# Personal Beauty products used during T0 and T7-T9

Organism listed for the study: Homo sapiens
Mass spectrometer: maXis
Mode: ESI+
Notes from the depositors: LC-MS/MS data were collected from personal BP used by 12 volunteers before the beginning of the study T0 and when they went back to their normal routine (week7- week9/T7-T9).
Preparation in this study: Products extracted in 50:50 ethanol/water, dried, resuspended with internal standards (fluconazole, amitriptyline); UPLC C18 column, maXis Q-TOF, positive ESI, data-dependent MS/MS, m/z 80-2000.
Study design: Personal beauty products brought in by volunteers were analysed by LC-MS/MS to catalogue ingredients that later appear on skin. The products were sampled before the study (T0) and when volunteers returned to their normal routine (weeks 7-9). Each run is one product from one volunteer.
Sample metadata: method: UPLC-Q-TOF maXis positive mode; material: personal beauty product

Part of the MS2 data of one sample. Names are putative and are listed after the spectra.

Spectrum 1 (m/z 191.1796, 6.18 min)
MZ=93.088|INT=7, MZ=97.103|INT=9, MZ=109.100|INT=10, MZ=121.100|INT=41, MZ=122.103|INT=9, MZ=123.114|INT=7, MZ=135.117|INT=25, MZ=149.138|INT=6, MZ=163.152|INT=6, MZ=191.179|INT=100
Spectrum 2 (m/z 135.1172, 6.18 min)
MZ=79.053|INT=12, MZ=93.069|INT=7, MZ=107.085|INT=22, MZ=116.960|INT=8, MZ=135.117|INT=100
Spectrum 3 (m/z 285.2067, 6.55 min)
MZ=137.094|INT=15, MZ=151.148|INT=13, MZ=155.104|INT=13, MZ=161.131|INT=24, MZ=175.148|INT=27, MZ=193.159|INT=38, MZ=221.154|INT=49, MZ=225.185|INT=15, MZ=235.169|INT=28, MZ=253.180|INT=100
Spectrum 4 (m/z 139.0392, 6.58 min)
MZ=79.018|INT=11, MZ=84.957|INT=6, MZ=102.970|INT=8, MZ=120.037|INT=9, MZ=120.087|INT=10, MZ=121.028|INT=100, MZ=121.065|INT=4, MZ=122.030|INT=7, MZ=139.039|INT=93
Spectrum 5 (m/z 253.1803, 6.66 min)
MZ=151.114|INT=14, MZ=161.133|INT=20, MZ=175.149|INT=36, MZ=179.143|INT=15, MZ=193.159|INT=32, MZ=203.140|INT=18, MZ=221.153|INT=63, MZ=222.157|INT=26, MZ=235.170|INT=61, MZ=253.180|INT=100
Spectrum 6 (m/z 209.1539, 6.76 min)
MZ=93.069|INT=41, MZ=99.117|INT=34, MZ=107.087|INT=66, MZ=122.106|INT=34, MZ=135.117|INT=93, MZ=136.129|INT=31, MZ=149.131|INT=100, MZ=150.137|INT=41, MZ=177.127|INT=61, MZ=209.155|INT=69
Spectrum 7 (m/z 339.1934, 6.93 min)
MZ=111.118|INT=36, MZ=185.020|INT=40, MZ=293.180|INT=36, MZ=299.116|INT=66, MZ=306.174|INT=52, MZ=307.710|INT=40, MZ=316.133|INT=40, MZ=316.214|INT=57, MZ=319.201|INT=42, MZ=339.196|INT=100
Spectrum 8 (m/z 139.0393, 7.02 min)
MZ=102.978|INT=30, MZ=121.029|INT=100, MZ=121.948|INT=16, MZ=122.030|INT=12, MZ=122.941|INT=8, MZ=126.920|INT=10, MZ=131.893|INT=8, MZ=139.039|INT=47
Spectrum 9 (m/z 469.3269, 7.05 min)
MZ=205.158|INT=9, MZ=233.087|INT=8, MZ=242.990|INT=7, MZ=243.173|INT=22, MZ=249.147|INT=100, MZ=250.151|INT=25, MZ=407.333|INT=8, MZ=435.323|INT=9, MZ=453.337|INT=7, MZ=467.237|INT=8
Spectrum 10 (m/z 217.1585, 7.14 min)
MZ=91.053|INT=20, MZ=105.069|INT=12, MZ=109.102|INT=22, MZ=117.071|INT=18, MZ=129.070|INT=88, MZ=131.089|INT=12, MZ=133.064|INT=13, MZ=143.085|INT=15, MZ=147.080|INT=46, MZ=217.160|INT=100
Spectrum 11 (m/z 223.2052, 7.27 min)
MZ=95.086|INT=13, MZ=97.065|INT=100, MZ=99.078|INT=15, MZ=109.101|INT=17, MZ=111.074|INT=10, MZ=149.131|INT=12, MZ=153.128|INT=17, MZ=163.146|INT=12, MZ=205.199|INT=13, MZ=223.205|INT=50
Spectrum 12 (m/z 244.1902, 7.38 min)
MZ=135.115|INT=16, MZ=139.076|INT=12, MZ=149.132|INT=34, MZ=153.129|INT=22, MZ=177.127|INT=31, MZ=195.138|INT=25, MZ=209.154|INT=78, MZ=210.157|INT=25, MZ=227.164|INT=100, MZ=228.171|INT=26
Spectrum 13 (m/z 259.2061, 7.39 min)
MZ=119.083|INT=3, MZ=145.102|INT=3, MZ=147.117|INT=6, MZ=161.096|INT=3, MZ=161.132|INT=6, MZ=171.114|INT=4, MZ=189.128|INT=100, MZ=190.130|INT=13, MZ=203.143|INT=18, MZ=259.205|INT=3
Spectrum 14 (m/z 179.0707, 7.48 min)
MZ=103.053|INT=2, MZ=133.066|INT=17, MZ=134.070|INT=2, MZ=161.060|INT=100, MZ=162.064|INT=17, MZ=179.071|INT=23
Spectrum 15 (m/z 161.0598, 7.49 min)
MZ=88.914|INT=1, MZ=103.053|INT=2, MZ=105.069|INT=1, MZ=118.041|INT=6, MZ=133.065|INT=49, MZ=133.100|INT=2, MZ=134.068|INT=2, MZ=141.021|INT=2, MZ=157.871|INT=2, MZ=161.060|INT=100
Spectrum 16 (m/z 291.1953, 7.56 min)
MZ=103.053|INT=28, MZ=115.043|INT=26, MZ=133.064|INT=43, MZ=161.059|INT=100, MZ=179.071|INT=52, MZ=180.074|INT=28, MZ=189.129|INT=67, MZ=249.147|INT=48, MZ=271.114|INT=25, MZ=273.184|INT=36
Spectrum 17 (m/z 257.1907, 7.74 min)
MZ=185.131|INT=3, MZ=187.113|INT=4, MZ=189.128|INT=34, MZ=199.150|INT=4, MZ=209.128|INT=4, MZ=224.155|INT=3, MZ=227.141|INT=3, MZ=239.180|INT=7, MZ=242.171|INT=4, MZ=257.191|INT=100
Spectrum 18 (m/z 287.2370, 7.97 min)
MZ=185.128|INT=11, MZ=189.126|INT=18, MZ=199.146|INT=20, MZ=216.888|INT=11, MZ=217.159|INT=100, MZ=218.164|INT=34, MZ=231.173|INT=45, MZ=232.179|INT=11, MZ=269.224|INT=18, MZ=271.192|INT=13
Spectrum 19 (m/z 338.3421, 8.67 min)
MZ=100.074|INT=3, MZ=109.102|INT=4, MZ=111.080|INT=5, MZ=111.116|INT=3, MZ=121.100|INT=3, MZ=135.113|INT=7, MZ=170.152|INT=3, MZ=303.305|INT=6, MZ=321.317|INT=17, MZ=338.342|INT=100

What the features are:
1 (191.1796): Ion formula C14H23+; adduct and structure open.
Peak assignments: 109.100 C8H13+ (loss of C6H10); 121.100 C9H13+ (loss of C5H10); 135.117 C10H15+ (loss of C4H8); 191.179 C14H23+ (precursor)
2 (135.1172): Ion formula C10H15+; adduct and structure open.
Peak assignments: 79.053 C6H7+ (loss of C4H8); 93.069 C7H9+ (loss of C3H6); 107.085 C8H11+ (loss of C2H4); 135.117 C10H15+ (precursor)
3 (285.2067): C16H29O4+; most likely C16H28O4 as [M+H]+. No structure assigned.
Peak assignments: 151.148 C11H19+; 175.148 C13H19+; 193.159 C13H21O+ (loss of C3H8O3); 221.154 C14H21O2+ (loss of C2H8O2); 225.185 C14H25O2+ (loss of C2H4O2); 235.169 C15H23O2+ (loss of CH6O2); 253.180 C15H25O3+ (loss of CH4O)
4 (139.0392): C7H7O3+; most likely C7H6O3 as [M+H]+. No structure assigned.
Structure candidates for C7H6O3 [M+H]+, most likely first: Salicylic acid, O=C(O)c1ccccc1O 0.22; 4-hydroxy-4,5-dihydrocyclopenta[b]furan-6-one, O=C1CC(O)c2ccoc21 0.04; 4-Hydroxybenzoic acid, O=C(O)c1ccc(O)cc1 0.03; none of these 0.71
Peak assignments: 79.018 C5H3O+ (loss of C2H4O2); 121.028 C7H5O2+ (loss of H2O); 139.039 C7H7O3+ (precursor)
5 (253.1803): Ion formula C15H25O3+; adduct and structure open.
Peak assignments: 161.133 C12H17+ (loss of C3H8O3); 175.149 C13H19+ (loss of C2H6O3); 179.143 C12H19O+ (loss of C3H6O2); 193.159 C13H21O+ (loss of C2H4O2); 221.153 C14H21O2+ (loss of CH4O); 235.170 C15H23O2+ (loss of H2O); 253.180 C15H25O3+ (precursor)
6 (209.1539): Ion formula C13H21O2+; adduct and structure open. May be an in-source fragment.
Peak assignments: 93.069 C7H9+; 99.117 C7H15+; 107.087 C8H11+; 135.117 C10H15+ (loss of C3H6O2); 149.131 C11H17+ (loss of C2H4O2); 177.127 C12H17O+ (loss of CH4O); 209.155 C13H21O2+ (precursor)
7 (339.1934): No confident match or formula.
8 (139.0393): C7H7O3+; most likely C7H6O3 as [M+H]+. No structure assigned.
Structure candidates for C7H6O3 [M+H]+, most likely first: Salicylic acid, O=C(O)c1ccccc1O 0.45; none of these 0.55
Peak assignments: 121.029 C7H5O2+ (loss of H2O); 139.039 C7H7O3+ (precursor)
9 (469.3269): Unassigned.
10 (217.1585): Ion formula C15H21O+; adduct and structure open.
Peak assignments: 91.053 C7H7+; 105.069 C8H9+; 109.102 C8H13+; 117.071 C9H9+; 129.070 C10H9+ (loss of C5H12O); 133.064 C9H9O+ (loss of C6H12); 143.085 C11H11+ (loss of C4H10O); 147.080 C10H11O+ (loss of C5H10); 217.160 C15H21O+ (precursor)
11 (223.2052): Ion formula C15H27O+; adduct and structure open.
Structure candidates for C15H26O [M+H]+, most likely first: Bisabolol, CC(C)=CCCC(C)(O)C1CC=C(C)CC1 0.09; nerolidol, C=CC(C)(O)CCC=C(C)CCC=C(C)C 0.05; none of these 0.86
Peak assignments: 95.086 C7H11+; 97.065 C6H9O+; 109.101 C8H13+; 153.128 C10H17O+ (loss of C5H10); 223.205 C15H27O+ (precursor)
12 (244.1902): Ion formula C13H26NO3+; adduct and structure open.
Peak assignments: 149.132 C11H17+ (loss of C2H9NO3); 177.127 C12H17O+ (loss of CH9NO2); 195.138 C12H19O2+ (loss of CH7NO); 209.154 C13H21O2+ (loss of H2O + NH3); 227.164 C13H23O3+ (loss of NH3)
13 (259.2061): Ion formula C18H27O+; adduct and structure open.
Peak assignments: 147.117 C11H15+; 161.132 C12H17+ (loss of C6H10O); 189.128 C13H17O+ (loss of C5H10); 203.143 C14H19O+ (loss of C4H8); 259.205 C18H27O+ (precursor)
14 (179.0707): [M+H]+, C10H10O3, COc1ccc(C=CC(=O)O)cc1, 4-Methoxycinnamic acid [level 2] The spectrum does not separate it from 3-Methoxycinnamic acid (COc1cccc(C=CC(=O)O)c1). Compound class: Phenylpropanoids and polyketides / Cinnamic acids and derivatives.
Peak assignments: 103.053 C8H7+ (loss of C2H4O3); 133.066 C9H9O+ (loss of CH2O2); 161.060 C10H9O2+ (loss of H2O); 179.071 C10H11O3+ (precursor)
15 (161.0598): Ion formula C10H9O2+; adduct and structure open. Another ion of the same compound would help confirm this.
Peak assignments: 133.065 C9H9O+ (loss of CO); 161.060 C10H9O2+ (precursor)
16 (291.1953): Ion formula C18H27O3+; adduct and structure open. Likely class: Cinnamic acids and derivatives.
Structure candidates for C18H26O3 [M+H]+, most likely first: Octinoxate, CCCCC(CC)COC(=O)C=Cc1ccc(OC)cc1 0.32; octyl 3-(4-methoxyphenyl)prop-2-enoate, CCCCCCCCOC(=O)C=Cc1ccc(OC)cc1 0.06; octan-3-yl 3-(4-methoxyphenyl)prop-2-enoate, CCCCCC(CC)OC(=O)C=Cc1ccc(OC)cc1 0.05; none of these 0.57
Peak assignments: 103.053 C8H7+; 133.064 C9H9O+; 161.059 C10H9O2+; 179.071 C10H11O3+; 189.129 C13H17O+; 249.147 C15H21O3+ (loss of C3H6); 273.184 C18H25O2+ (loss of H2O)
17 (257.1907): Best ion formula, uncertain: C18H25O+.
Peak assignments: 185.131 C14H17+ (loss of C4H8O); 187.113 C13H15O+ (loss of C5H10); 189.128 C13H17O+ (loss of C5H8); 199.150 C15H19+ (loss of C3H6O); 227.141 C16H19O+ (loss of C2H6); 239.180 C18H23+ (loss of H2O); 257.191 C18H25O+ (precursor)
18 (287.2370): Ion formula C20H31O+; adduct and structure open.
Peak assignments: 189.126 C13H17O+ (loss of C7H14); 217.159 C15H21O+ (loss of C5H10); 231.173 C16H23O+ (loss of C4H8); 269.224 C20H29+ (loss of H2O)
19 (338.3421): [M+H]+ of FA 22:1 amide, C22H43NO.
Peak assignments: 109.102 C8H13+; 111.080 C7H11O+; 111.116 C8H15+; 121.100 C9H13+; 170.152 C10H20NO+; 303.305 C22H39+ (loss of H2O + NH3); 321.317 C22H41O+ (loss of NH3); 338.342 C22H44NO+ (precursor)
